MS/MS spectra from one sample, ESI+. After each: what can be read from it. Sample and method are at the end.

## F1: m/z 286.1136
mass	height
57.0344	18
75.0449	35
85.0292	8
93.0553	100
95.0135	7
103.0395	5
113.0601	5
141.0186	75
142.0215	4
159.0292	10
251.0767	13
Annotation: Likely formula C9H16O9 ([M+NH4]+, ion C9H20NO9+). RT = 93 s.
Assigned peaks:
57.0344 = C3H5O+
75.0449 = C3H7O2+
85.0292 = C4H5O2+
93.0553 = C3H9O3+
95.0135 = C5H3O2+
103.0395 = C4H7O3+
113.0601 = C6H9O2+
141.0186 = C6H5O4+
159.0292 = C6H7O5+
251.0767 = C9H15O8+

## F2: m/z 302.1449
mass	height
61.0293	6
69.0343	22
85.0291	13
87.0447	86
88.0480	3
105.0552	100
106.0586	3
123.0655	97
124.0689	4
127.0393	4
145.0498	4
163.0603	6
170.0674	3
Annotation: Likely formula C10H20O9 ([M+NH4]+, ion C10H24NO9+). RT = 95 s.
Assigned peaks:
61.0293 = C2H5O2+
69.0343 = C4H5O+
85.0291 = C4H5O2+
87.0447 = C4H7O2+
105.0552 = C4H9O3+
123.0655 = C4H11O4+
127.0393 = C6H7O3+
145.0498 = C6H9O4+
163.0603 = C6H11O5+
Possible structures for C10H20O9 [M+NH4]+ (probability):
OCC(O)C(CO)OC1OC(CO)C(O)C(O)C1O, p=10%
1-o-beta-d-mannopyranosyl-d-erythritol, OCC(O)C(O)COC1OC(CO)C(O)C(O)C1O, p=9%
OCC(O)C(O)COC1(CO)OC(CO)C(O)C1O, p=6%
none of these, p=75%

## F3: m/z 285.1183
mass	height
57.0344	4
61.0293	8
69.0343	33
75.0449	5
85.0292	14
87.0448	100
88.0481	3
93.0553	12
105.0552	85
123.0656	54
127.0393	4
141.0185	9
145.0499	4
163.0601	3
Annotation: Likely formula C10H20O9 ([M+H]+, ion C10H21O9+). RT = 95 s.
Assigned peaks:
61.0293 = C2H5O2+
69.0343 = C4H5O+
75.0449 = C3H7O2+
85.0292 = C4H5O2+
87.0448 = C4H7O2+
93.0553 = C3H9O3+
105.0552 = C4H9O3+
123.0656 = C4H11O4+
141.0185 = C6H5O4+
Possible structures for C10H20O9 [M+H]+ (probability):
1-o-beta-d-mannopyranosyl-d-erythritol, OCC(O)C(O)COC1OC(CO)C(O)C(O)C1O, p=18%
OCC(O)C(CO)OC1OC(CO)C(O)C(O)C1O, p=7%
OCC1OC(OCC(O)(CO)CO)C(O)C(O)C1O, p=5%
none of these, p=70%

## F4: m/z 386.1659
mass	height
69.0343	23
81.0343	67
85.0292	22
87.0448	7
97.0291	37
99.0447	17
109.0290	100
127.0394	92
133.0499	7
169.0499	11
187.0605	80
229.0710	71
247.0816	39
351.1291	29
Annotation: Likely formula C14H24O11 ([M+NH4]+, ion C14H28NO11+). RT = 96 s.
Assigned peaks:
69.0343 = C4H5O+
81.0343 = C5H5O+
85.0292 = C4H5O2+
87.0448 = C4H7O2+
97.0291 = C5H5O2+
99.0447 = C5H7O2+
109.0290 = C6H5O2+
127.0394 = C6H7O3+
133.0499 = C5H9O4+
169.0499 = C8H9O4+
187.0605 = C8H11O5+
351.1291 = C14H23O10+
Possible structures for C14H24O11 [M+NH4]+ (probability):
CC(=O)OCC1OC(OCC(O)C(O)CO)C(O)C(O)C1OC(C)=O, p=14%
none of these, p=86%

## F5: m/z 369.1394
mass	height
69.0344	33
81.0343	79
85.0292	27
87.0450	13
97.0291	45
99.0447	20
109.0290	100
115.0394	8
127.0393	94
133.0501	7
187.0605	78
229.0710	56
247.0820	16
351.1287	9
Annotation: Likely formula C14H24O11 ([M+H]+, ion C14H25O11+). RT = 97 s.
Assigned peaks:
69.0344 = C4H5O+
81.0343 = C5H5O+
85.0292 = C4H5O2+
87.0450 = C4H7O2+
97.0291 = C5H5O2+
99.0447 = C5H7O2+
109.0290 = C6H5O2+
115.0394 = C5H7O3+
127.0393 = C6H7O3+
133.0501 = C5H9O4+
187.0605 = C8H11O5+
247.0820 = C10H15O7+
351.1287 = C14H23O10+

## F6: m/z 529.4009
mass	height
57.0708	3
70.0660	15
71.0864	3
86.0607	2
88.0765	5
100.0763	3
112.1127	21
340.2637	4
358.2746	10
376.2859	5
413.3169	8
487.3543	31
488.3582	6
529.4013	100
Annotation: Tentative: Rocuronium (C32H53N2O4, [M]+), C=CC[N+]1(C2CC3C4CCC5CC(O)C(N6CCOCC6)CC5(C)C4CCC3(C)C2OC(C)=O)CCCC1, or a close isomer. Belongs to Lipids and lipid-like molecules / Steroids and steroid derivatives. RT = 98 s.
Assigned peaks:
70.0660 = C4H8N+
86.0607 = C4H8NO+
88.0765 = C4H10NO+
100.0763 = C5H10NO+
112.1127 = C7H14N+
340.2637 = C23H34NO+
358.2746 = C23H36NO2+
376.2859 = C23H38NO3+
413.3169 = C26H41N2O2+
487.3543 = C29H47N2O4+
529.4013 = C32H53N2O4+ (precursor)

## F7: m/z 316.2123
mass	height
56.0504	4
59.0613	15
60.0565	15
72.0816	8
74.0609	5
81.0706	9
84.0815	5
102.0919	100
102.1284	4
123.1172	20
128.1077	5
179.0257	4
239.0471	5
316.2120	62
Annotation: Likely formula C16H29NO5 ([M+H]+, ion C16H30NO5+). Likely class: Fatty Acyls. RT = 104 s.
Assigned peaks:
56.0504 = C3H6N+
72.0816 = C4H10N+
74.0609 = C3H8NO+
81.0706 = C6H9+
84.0815 = C5H10N+
102.0919 = C5H12NO+
102.1284 = C6H16N+
123.1172 = C9H15+
128.1077 = C7H14NO+
316.2120 = C16H30NO5+ (precursor)
Possible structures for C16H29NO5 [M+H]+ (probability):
COC(=O)CCC(=O)OCCN1C(C)(C)CC(O)CC1(C)C, p=10%
CC1(C)CC(OC(=O)CCCC(=O)O)CC(C)(C)N1CCO (in silico), p=4%
COC(=O)CCC(=O)OC1CC(C)(C)N(CCO)C(C)(C)C1 (in silico), p=4%
none of these, p=82%

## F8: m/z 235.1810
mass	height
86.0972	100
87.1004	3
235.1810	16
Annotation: Likely formula C14H22N2O ([M+H]+, ion C14H23N2O+). Likely class: Benzene and substituted derivatives. RT = 106 s.
Assigned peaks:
86.0972 = C5H12N+
235.1810 = C14H23N2O+ (precursor)

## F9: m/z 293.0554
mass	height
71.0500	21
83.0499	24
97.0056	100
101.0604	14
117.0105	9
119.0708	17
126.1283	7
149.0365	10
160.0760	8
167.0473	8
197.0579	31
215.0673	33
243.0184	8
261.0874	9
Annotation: Likely formula C7H18O8P2 ([M+H]+, ion C7H19O8P2+). Likely class: Organic phosphonic acids and derivatives. RT = 108 s.
Assigned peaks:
71.0500 = C4H7O+
83.0499 = C5H7O+
97.0056 = CH6O3P+
101.0604 = C5H9O2+
119.0708 = C5H11O3+
149.0365 = C5H10O3P+
167.0473 = C5H12O4P+
197.0579 = C6H14O5P+
243.0184 = C6H13O6P2+
Possible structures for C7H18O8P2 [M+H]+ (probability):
CP(=O)(O)OCC(CO)(CO)COP(C)(=O)O, p=46%
none of these, p=54%

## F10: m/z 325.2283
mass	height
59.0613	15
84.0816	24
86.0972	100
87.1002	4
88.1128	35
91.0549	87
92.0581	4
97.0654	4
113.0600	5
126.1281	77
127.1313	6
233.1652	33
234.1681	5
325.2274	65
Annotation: Tentative: Denatonium (C21H29N2O, [M]+), CC[N+](CC)(CC(=O)Nc1c(C)cccc1C)Cc1ccccc1, or a close isomer. Class: Organic acids and derivatives / Carboxylic acids and derivatives. RT = 111 s.
Assigned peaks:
84.0816 = C5H10N+
86.0972 = C5H12N+
91.0549 = C7H7+
233.1652 = C14H21N2O+
325.2274 = C21H29N2O+ (precursor)

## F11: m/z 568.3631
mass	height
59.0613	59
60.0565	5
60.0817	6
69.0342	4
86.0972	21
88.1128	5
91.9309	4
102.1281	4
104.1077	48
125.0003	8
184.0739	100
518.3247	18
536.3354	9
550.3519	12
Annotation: Likely formula C27H54NO9P ([M+H]+, ion C27H55NO9P+). Likely class: Glycerophospholipids. RT = 112 s.
Assigned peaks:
60.0817 = C3H10N+
69.0342 = C4H5O+
86.0972 = C5H12N+
88.1128 = C5H14N+
104.1077 = C5H14NO+
125.0003 = C2H6O4P+
184.0739 = C5H15NO4P+
518.3247 = C26H49NO7P+
536.3354 = C26H51NO8P+
550.3519 = C27H53NO8P+
Possible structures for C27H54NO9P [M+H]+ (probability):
COC(=O)CCCCCCCCCCCCCCCCC(=O)OCC(O)COP(=O)([O-])OCC[N+](C)(C)C (in silico), p=14%
none of these, p=86%

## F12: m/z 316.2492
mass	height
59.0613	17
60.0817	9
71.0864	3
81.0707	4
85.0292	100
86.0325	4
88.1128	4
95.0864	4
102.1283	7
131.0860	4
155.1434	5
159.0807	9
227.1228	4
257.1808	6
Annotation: C17H33NO4, [M+H]+: CAR 10:0 or an isomer (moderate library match). (acylcarnitine). RT = 116 s.
Assigned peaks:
60.0817 = C3H10N+
71.0864 = C5H11+
81.0707 = C6H9+
85.0292 = C4H5O2+
95.0864 = C7H11+
155.1434 = C10H19O+

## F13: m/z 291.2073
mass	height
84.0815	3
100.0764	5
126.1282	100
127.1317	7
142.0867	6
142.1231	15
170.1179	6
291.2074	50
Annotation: Likely formula C17H26N2O2 ([M+H]+, ion C17H27N2O2+). RT = 117 s.
Assigned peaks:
100.0764 = C5H10NO+
126.1282 = C8H16N+
142.0867 = C7H12NO2+
142.1231 = C8H16NO+
170.1179 = C9H16NO2+
291.2074 = C17H27N2O2+ (precursor)

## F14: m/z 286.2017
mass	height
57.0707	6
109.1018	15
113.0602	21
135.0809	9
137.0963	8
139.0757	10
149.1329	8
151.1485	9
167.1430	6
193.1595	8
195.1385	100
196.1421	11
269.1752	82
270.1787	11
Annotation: Ion formula C15H28NO4+; adduct and structure open. RT = 137 s.
Assigned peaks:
57.0707 = C4H9+
109.1018 = C8H13+
113.0602 = C6H9O2+
135.0809 = C9H11O+
137.0963 = C9H13O+
139.0757 = C8H11O2+
149.1329 = C11H17+
151.1485 = C11H19+
167.1430 = C11H19O+
193.1595 = C13H21O+
195.1385 = C12H19O2+
269.1752 = C15H25O4+

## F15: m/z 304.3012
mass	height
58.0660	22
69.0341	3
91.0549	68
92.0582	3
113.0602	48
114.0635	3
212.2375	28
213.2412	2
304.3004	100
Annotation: Benzododecinium, CCCCCCCCCCCC[N+](C)(C)Cc1ccccc1 or a close isomer (C21H38N, [M]+). Likely class: Benzene and substituted derivatives. RT = 152 s.
Assigned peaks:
58.0660 = C3H8N+
91.0549 = C7H7+
212.2375 = C14H30N+
304.3004 = C21H38N+ (precursor)
Possible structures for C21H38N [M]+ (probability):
Benzododecinium, CCCCCCCCCCCC[N+](C)(C)Cc1ccccc1, p=99%
none of these, p=1%

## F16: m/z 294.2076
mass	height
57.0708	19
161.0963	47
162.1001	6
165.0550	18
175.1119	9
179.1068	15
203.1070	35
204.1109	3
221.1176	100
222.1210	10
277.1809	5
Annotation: Ion formula C17H28NO3+; adduct and structure open. Likely class: Benzene and substituted derivatives. RT = 156 s.
Assigned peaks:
57.0708 = C4H9+
161.0963 = C11H13O+
165.0550 = C9H9O3+
175.1119 = C12H15O+
179.1068 = C11H15O2+
221.1176 = C13H17O3+
277.1809 = C17H25O3+

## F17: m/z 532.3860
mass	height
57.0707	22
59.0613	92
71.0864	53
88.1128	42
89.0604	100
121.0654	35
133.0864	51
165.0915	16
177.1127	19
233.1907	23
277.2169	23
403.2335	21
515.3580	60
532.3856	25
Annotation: Ion formula C28H54NO8+; adduct and structure open. Likely class: Benzene and substituted derivatives. RT = 180 s.
Assigned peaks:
57.0707 = C4H9+
71.0864 = C5H11+
121.0654 = C8H9O+
165.0915 = C10H13O2+
233.1907 = C16H25O+
277.2169 = C18H29O2+
403.2335 = C20H35O8+
515.3580 = C28H51O8+
532.3856 = C28H54NO8+ (precursor)

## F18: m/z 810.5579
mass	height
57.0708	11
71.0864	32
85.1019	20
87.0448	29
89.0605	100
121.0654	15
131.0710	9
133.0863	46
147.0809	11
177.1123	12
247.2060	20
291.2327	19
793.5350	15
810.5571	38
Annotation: Likely formula C41H76O14 ([M+NH4]+, ion C41H80NO14+). Likely class: Phenol ethers. RT = 183 s.
Assigned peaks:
57.0708 = C4H9+
71.0864 = C5H11+
85.1019 = C6H13+
87.0448 = C4H7O2+
89.0605 = C4H9O2+
121.0654 = C8H9O+
131.0710 = C6H11O3+
133.0863 = C6H13O3+
147.0809 = C10H11O+
177.1123 = C8H17O4+
247.2060 = C17H27O+
291.2327 = C19H31O2+
793.5350 = C41H77O14+
810.5571 = C41H80NO14+ (precursor)
Possible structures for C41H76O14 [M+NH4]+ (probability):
CCCCCCCCCc1ccc(OCCOCCOCCOCCOCCOCCOCCOCCOCCOCCOCCOCCOCCO)cc1, p=46%
CCCCCCC(C)(C)c1ccc(OCCOCCOCCOCCOCCOCCOCCOCCOCCOCCOCCOCCOCCO)cc1, p=7%
CCC(C)CCC(CC)c1ccc(OCCOCCOCCOCCOCCOCCOCCOCCOCCOCCOCCOCCOCCO)cc1, p=5%
CCCCCC(C)(CC)c1ccc(OCCOCCOCCOCCOCCOCCOCCOCCOCCOCCOCCOCCOCCO)cc1, p=4%
none of these, p=38%

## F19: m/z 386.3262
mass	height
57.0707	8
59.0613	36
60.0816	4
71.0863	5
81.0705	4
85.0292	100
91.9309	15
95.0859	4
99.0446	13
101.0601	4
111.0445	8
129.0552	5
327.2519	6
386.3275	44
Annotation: acylcarnitine; CAR 15:0; C22H43NO4; [M+H]+. RT = 190 s.
Assigned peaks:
57.0707 = C4H9+
71.0863 = C5H11+
85.0292 = C4H5O2+
99.0446 = C5H7O2+
101.0601 = C5H9O2+
111.0445 = C6H7O2+
129.0552 = C6H9O3+
386.3275 = C22H44NO4+ (precursor)

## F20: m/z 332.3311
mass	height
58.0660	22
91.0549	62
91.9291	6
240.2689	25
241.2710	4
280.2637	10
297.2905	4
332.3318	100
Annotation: Benzyl-dimethyl-tetradecylammonium, CCCCCCCCCCCCCC[N+](C)(C)Cc1ccccc1 or a close isomer (C23H42N, [M]+). Likely class: Benzene and substituted derivatives. RT = 194 s.
Assigned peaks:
58.0660 = C3H8N+
91.0549 = C7H7+
240.2689 = C16H34N+
332.3318 = C23H42N+ (precursor)
Possible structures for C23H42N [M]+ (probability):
Benzyl-dimethyl-tetradecylammonium, CCCCCCCCCCCCCC[N+](C)(C)Cc1ccccc1, p=95%
none of these, p=5%

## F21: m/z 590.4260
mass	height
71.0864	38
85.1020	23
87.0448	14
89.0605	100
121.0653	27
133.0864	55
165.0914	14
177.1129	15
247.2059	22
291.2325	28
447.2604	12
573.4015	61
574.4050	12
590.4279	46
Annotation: Ion formula C31H60NO9+; adduct and structure open. RT = 198 s.
Assigned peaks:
71.0864 = C5H11+
85.1020 = C6H13+
87.0448 = C4H7O2+
121.0653 = C8H9O+
165.0914 = C10H13O2+
247.2059 = C17H27O+
291.2325 = C19H31O2+
447.2604 = C22H39O9+
573.4015 = C31H57O9+
590.4279 = C31H60NO9+ (precursor)

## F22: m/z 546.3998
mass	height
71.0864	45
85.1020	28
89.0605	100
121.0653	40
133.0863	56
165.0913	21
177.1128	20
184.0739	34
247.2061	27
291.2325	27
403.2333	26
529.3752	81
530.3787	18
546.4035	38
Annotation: Formula only (level 4): ion C29H56NO8+; adduct uncertain. RT = 202 s.
Assigned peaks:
71.0864 = C5H11+
85.1020 = C6H13+
121.0653 = C8H9O+
165.0913 = C10H13O2+
184.0739 = C9H12O4+•
247.2061 = C17H27O+
291.2325 = C19H31O2+
403.2333 = C20H35O8+
529.3752 = C29H53O8+
546.4035 = C29H56NO8+ (precursor)

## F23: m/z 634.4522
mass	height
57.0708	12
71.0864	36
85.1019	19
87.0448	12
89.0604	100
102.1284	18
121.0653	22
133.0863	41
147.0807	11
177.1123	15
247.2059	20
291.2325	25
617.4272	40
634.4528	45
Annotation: Ion formula C33H64NO10+; adduct and structure open. RT = 202 s.
Assigned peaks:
57.0708 = C4H9+
71.0864 = C5H11+
85.1019 = C6H13+
87.0448 = C4H7O2+
89.0604 = C4H9O2+
121.0653 = C8H9O+
133.0863 = C6H13O3+
147.0807 = C10H11O+
177.1123 = C8H17O4+
247.2059 = C17H27O+
291.2325 = C19H31O2+
617.4272 = C33H61O10+
634.4528 = C33H64NO10+ (precursor)

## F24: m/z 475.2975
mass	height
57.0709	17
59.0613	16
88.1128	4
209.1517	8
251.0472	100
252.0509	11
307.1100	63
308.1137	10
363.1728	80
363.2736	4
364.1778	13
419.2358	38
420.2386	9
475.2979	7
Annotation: Likely formula C28H43O4P ([M+H]+, ion C28H44O4P+). RT = 208 s.
Assigned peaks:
57.0709 = C4H9+
251.0472 = C12H12O4P+
307.1100 = C16H20O4P+
363.1728 = C20H28O4P+
419.2358 = C24H36O4P+
475.2979 = C28H44O4P+ (precursor)
Possible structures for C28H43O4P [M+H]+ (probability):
bis(2,4-ditert-butylphenyl) hydrogen phosphate, CC(C)(C)c1ccc(OP(=O)(O)Oc2ccc(C(C)(C)C)cc2C(C)(C)C)c(C(C)(C)C)c1, p=49%
bis(3,5-ditert-butylphenyl) hydrogen phosphate, CC(C)(C)c1cc(OP(=O)(O)Oc2cc(C(C)(C)C)cc(C(C)(C)C)c2)cc(C(C)(C)C)c1, p=4%
CC(C)(C)CC(C)(C)c1ccc(OP(=O)(O)Oc2ccc(C(C)(C)CC(C)(C)C)cc2)cc1, p=4%
bis(2,6-ditert-butylphenyl) hydrogen phosphate, CC(C)(C)c1cccc(C(C)(C)C)c1OP(=O)(O)Oc1c(C(C)(C)C)cccc1C(C)(C)C, p=3%
none of these, p=40%

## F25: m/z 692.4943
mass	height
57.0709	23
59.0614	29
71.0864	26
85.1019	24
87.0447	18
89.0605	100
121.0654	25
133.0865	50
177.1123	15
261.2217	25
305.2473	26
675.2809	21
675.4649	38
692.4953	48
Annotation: Likely formula C36H66O11 ([M+NH4]+, ion C36H70NO11+). Likely class: Phenol ethers. RT = 212 s.
Assigned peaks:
57.0709 = C4H9+
71.0864 = C5H11+
85.1019 = C6H13+
87.0447 = C4H7O2+
89.0605 = C4H9O2+
121.0654 = C8H9O+
133.0865 = C6H13O3+
177.1123 = C8H17O4+
261.2217 = C18H29O+
305.2473 = C20H33O2+
692.4953 = C36H70NO11+ (precursor)
Possible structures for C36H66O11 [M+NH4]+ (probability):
CCCCCCCCCCc1ccc(OCCOCCOCCOCCOCCOCCOCCOCCOCCOCCO)cc1 (in silico), p=11%
CCCCCCCCCCc1ccccc1OCCOCCOCCOCCOCCOCCOCCOCCOCCOCCO, p=7%
none of these, p=82%

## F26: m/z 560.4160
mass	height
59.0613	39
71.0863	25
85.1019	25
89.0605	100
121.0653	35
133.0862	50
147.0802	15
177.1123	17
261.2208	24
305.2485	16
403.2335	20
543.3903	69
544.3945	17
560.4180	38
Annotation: Likely formula C30H54O8 ([M+NH4]+, ion C30H58NO8+). RT = 215 s.
Assigned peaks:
71.0863 = C5H11+
85.1019 = C6H13+
121.0653 = C8H9O+
147.0802 = C10H11O+
261.2208 = C18H29O+
305.2485 = C20H33O2+
403.2335 = C20H35O8+
543.3903 = C30H55O8+
560.4180 = C30H58NO8+ (precursor)

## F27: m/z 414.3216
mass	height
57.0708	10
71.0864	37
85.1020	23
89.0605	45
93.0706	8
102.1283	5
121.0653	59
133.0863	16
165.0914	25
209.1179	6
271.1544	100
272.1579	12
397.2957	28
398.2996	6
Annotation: Ion formula C23H44NO5+; adduct and structure open. RT = 216 s.
Assigned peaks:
57.0708 = C4H9+
71.0864 = C5H11+
85.1020 = C6H13+
93.0706 = C7H9+
121.0653 = C8H9O+
165.0914 = C10H13O2+
209.1179 = C12H17O3+
271.1544 = C14H23O5+
397.2957 = C23H41O5+

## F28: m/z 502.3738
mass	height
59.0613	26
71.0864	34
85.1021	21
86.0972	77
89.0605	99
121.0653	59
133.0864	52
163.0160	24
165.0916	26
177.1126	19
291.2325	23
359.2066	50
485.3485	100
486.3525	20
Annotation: Ion formula C27H52NO7+; adduct and structure open. RT = 218 s.
Assigned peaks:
71.0864 = C5H11+
85.1021 = C6H13+
121.0653 = C8H9O+
165.0916 = C10H13O2+
359.2066 = C18H31O7+
485.3485 = C27H49O7+

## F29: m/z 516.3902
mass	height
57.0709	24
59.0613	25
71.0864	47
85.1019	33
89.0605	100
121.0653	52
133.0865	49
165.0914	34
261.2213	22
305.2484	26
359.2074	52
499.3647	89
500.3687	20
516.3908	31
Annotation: Likely formula C28H50O7 ([M+NH4]+, ion C28H54NO7+). RT = 222 s.
Assigned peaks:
57.0709 = C4H9+
71.0864 = C5H11+
85.1019 = C6H13+
121.0653 = C8H9O+
165.0914 = C10H13O2+
261.2213 = C18H29O+
359.2074 = C18H31O7+
499.3647 = C28H51O7+
516.3908 = C28H54NO7+ (precursor)
Possible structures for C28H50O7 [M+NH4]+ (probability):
CCCCCCCCCCc1ccc(OCCOCCOCCOCCOCCOCCO)cc1, p=20%
none of these, p=80%

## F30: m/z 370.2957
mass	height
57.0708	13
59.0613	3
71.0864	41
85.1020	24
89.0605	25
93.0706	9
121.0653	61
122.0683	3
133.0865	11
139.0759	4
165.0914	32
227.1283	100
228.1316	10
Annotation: Likely formula C21H36O4 ([M+NH4]+, ion C21H40NO4+). Likely class: Phenol ethers. RT = 223 s.
Assigned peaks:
57.0708 = C4H9+
71.0864 = C5H11+
85.1020 = C6H13+
93.0706 = C7H9+
121.0653 = C8H9O+
139.0759 = C8H11O2+
165.0914 = C10H13O2+
227.1283 = C12H19O4+
Possible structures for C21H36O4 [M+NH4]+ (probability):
CCCCCCC(C)(C)c1ccc(OCCOCCOCCO)cc1, p=29%
none of these, p=71%

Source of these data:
Organism: Homo sapiens
Instrument: Q-Exactive
Preparation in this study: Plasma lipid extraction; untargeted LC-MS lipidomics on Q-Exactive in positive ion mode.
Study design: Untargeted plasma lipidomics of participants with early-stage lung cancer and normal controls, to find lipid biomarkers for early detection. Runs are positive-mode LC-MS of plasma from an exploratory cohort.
Material: plasma
Method: positive mode LC-MS, Q-Exactive
Clinical group: early-stage lung cancer
Project: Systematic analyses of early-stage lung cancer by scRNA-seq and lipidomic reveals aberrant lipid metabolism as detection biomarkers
